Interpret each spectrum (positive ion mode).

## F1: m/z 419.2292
[86.0979, 20] (C5H12N+); [102.0558, 18] (C4H8NO2+); [116.0720, 14] (C5H10NO2+); [120.0805, 24] (C8H10N+); [127.0876, 79] (C6H11N2O+); [129.1016, 22]; [143.1223, 9]; [155.0822, 94] (C7H11N2O2+); [159.0935, 12] (C10H11N2+); [187.0876, 11] (C11H11N2O+); [263.1396, 100] (C14H19N2O3+); [264.1422, 28]; [274.1218, 8]; [320.1619, 28] (C16H22N3O4+ (C5H9NO lost))
ID: Likely formula C21H30N4O5 ([M+H]+, ion C21H31N4O5+). (p = 0.94). RT 2.6 min.
Structure candidates for C21H30N4O5 [M+H]+, most likely first: CC(C)C(N)C(=O)NCC(=O)N1CCCC1C(=O)NC(Cc1ccccc1)C(=O)O (in silico) 0.20; something else 0.80

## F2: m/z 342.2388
[84.0816, 12] (C5H10N+); [86.0969, 91] (C5H12N+); [112.0876, 13] (C5H10N3+); [120.0819, 19] (C8H10N+); [169.1100, 45]; [181.0960, 12]; [183.1504, 61] (C10H19N2O+); [185.1654, 14] (C10H21N2O+); [186.1363, 19]; [197.1040, 17]; [199.1815, 18] (C11H23N2O+); [214.1300, 66]; [229.1550, 100] (C11H21N2O3+); [230.1599, 23]
ID: Likely formula C17H31N3O4 ([M+H]+, ion C17H32N3O4+). (p = 0.98). RT 2.6 min.
Structure candidates for C17H31N3O4 [M+H]+, most likely first: diprotin A, CCC(C)C(N)C(=O)N1CCCC1C(=O)NC(C(=O)O)C(C)CC 0.20; Leu-Pro-Ile, CCC(C)C(NC(=O)C1CCCN1C(=O)C(N)CC(C)C)C(=O)O 0.04; something else 0.76

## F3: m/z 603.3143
[86.0972, 25] (C5H12N+); [120.0811, 17] (C8H10N+); [127.0861, 9]; [155.0811, 25] (C5H9N5O+•); [171.0766, 18] (C7H11N2O3+); [217.1320, 15]; [218.1391, 9] (C10H20NO4+); [227.1066, 8]; [263.1386, 100]; [264.1426, 12]; [320.1587, 23] (C11H22N5O6+); [387.2024, 10]; [433.2110, 68] (C21H29N4O6+); [434.2151, 21]
ID: Likely formula C29H42N6O8 ([M+H]+, ion C29H43N6O8+). Likely class: Carboxylic acids and derivatives. (p = 0.93). RT 2.6 min.

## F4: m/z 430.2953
[133.1007, 25]; [147.1172, 17] (C11H15+); [158.0815, 24] (C7H12NO3+); [159.1169, 25] (C12H15+); [183.1162, 21]; [185.1349, 18] (C14H17+); [199.1504, 34] (C15H19+); [213.1629, 42]; [227.1413, 31]; [228.1478, 16]; [295.2445, 22] (C22H31+); [319.2451, 40] (C24H31+); [337.2549, 100] (C24H33O+ (C2H7NO3 lost)); [412.2870, 52] (C26H38NO3+ (H2O lost))
ID: [M+H-2H2O]+ of C26H43NO6: glycocholic acid, CC(CCC(=O)NCC(=O)O)C1CCC2C3C(O)CC4CC(O)CCC4(C)C3CC(O)C12C, or an isomer much like it. (p = 0.97). RT 4.3 min.
Structure candidates for C26H43NO6 [M+H-2H2O]+, most likely first: glycocholic acid, CC(CCC(=O)NCC(=O)O)C1CCC2C3C(O)CC4CC(O)CCC4(C)C3CC(O)C12C 0.48; CC(CCC(=O)NCC(=O)O)C1CCC2C3(O)CCC4CC(O)CCC4(C)C3CC(O)C12C 0.08; something else 0.44

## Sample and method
Source given for the study: multiple bacteria species
MS platform: maXis
Method: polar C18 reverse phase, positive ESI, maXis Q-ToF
Strain: Clostridium sp. MSTE9
Extract: methanol
Time: 72 h anaerobic incubation
Medium: fecal culture medium with bile salts
Material: bacterial culture
Data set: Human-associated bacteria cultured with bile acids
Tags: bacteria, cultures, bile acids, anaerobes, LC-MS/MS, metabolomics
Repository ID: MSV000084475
